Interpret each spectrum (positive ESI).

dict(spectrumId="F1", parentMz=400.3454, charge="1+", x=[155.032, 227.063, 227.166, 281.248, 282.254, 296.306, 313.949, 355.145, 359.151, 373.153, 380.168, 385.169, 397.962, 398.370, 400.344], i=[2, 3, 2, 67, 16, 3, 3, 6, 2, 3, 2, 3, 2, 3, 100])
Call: Likely formula C23H46NO4 ([M]+, ion C23H46NO4+). Confidence 0.92. RT 344 s.
Candidates for C23H46NO4 [M]+, with the chance of each: 2-[(3S)-3-acetyloxyhexadecanoyl]oxyethyl-trimethylazanium, CCCCCCCCCCCCCC(CC(=O)OCC[N+](C)(C)C)OC(C)=O: 0.49 | CCCCCCC=CCCCCCCCC(=O)OCC[N+](C)(CCO)CCO: 0.04 | something else: 0.47
Fragment ions: 281.248: C18H33O2+ loss of C5H13NO2 | 400.344: C23H46NO4+ (precursor)

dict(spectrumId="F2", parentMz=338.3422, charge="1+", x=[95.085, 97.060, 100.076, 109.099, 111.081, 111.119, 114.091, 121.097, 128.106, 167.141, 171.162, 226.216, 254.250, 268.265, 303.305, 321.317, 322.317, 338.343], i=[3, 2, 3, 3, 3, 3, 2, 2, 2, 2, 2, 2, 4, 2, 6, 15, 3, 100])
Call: Composition C22H44NO+; not identified further. Confidence 0.99. RT 498 s.
Fragment ions: 95.085: C7H11+ | 100.076: C5H10NO+ | 111.081: C7H11O+ | 114.091: C6H12NO+ | 128.106: C7H14NO+ | 226.216: C14H28NO+ loss of C8H16 | 268.265: C17H34NO+ loss of C5H10 | 303.305: C22H39+ loss of H2O + NH3 | 321.317: C22H41O+ loss of NH3 | 338.343: C22H44NO+ (precursor)

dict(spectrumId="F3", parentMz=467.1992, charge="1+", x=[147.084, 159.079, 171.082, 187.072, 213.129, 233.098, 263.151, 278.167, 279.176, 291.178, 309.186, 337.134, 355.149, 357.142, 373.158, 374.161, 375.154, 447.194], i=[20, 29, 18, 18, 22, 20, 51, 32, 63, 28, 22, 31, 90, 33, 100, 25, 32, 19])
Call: Tentative: Clobetasol propionate (C25H32ClFO5, [M+H]+), CCC(=O)OC1(C(=O)CCl)C(C)CC2C3CCC4=CC(=O)C=CC4(C)C3(F)C(O)CC21C, or a close isomer. Could also be CCC(=O)OC1(C(=O)CCl)C(C)CC2C3CC=C4CC(=O)C=CC4(C)C3(F)C(O)CC21C. RT 336 s.
Fragment ions: 171.082: C9H12FO2+ | 213.129: C12H18FO2+ | 355.149: C19H25ClFO3+ loss of C6H8O2 | 357.142: C22H23ClFO+ loss of C3H10O4 | 447.194: C25H32ClO5+ loss of HF

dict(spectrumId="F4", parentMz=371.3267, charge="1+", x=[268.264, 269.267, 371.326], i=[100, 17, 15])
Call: Composition C21H43N2O3+; not identified further. Confidence 0.99. RT 319 s.
Fragment ions: 268.264: C17H34NO+ loss of C4H9NO2 | 371.326: C21H43N2O3+ (precursor)

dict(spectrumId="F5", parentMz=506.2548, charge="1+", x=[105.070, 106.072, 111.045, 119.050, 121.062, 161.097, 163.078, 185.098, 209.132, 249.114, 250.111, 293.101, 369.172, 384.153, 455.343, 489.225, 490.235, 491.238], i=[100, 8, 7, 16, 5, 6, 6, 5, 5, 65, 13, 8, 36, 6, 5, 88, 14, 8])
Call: Composition C30H36NO6+; not identified further. Confidence 0.93. RT 412 s.
Fragment ions: 105.070: C8H9+ | 119.050: C8H7O+ | 161.097: C11H13O+ | 209.132: C16H17+ | 249.114: C17H15NO+• | 293.101: C15H17O6+ | 489.225: C30H33O6+ loss of NH3 | 490.235: C30H34O6+•

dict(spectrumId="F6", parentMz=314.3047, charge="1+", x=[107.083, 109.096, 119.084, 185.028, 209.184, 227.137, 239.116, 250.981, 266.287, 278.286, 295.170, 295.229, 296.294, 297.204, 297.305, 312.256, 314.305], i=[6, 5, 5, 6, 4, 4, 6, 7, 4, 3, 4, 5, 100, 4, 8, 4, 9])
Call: Likely formula C19H39NO2 ([M+H]+, ion C19H40NO2+). Confidence 0.95. RT 344 s.
Candidates for C19H39NO2 [M+H]+, with the chance of each: 2-(methylamino)octadec-4-ene-1,3-diol, CCCCCCCCCCCCCC=CC(O)C(CO)NC: 0.16 | something else: 0.84
Fragment ions: 296.294: C19H38NO+ loss of H2O | 314.305: C19H40NO2+ (precursor)

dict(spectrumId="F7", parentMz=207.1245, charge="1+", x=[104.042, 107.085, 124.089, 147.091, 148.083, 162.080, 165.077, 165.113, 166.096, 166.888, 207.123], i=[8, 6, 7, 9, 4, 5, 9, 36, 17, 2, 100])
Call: Composition C10H15N4O+; not identified further. Confidence 0.98. RT 519 s.
Fragment ions: 107.085: C8H11+ loss of C2H4N4O | 147.091: C9H11N2+ loss of CH4N2O | 162.080: C9H10N2O+• | 165.077: C7H9N4O+ loss of C3H6 | 165.113: C8H13N4+ loss of C2H2O | 207.123: C10H15N4O+ (precursor)

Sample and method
Organism or sample type: Homo sapiens
MS platform: maXis
Preparation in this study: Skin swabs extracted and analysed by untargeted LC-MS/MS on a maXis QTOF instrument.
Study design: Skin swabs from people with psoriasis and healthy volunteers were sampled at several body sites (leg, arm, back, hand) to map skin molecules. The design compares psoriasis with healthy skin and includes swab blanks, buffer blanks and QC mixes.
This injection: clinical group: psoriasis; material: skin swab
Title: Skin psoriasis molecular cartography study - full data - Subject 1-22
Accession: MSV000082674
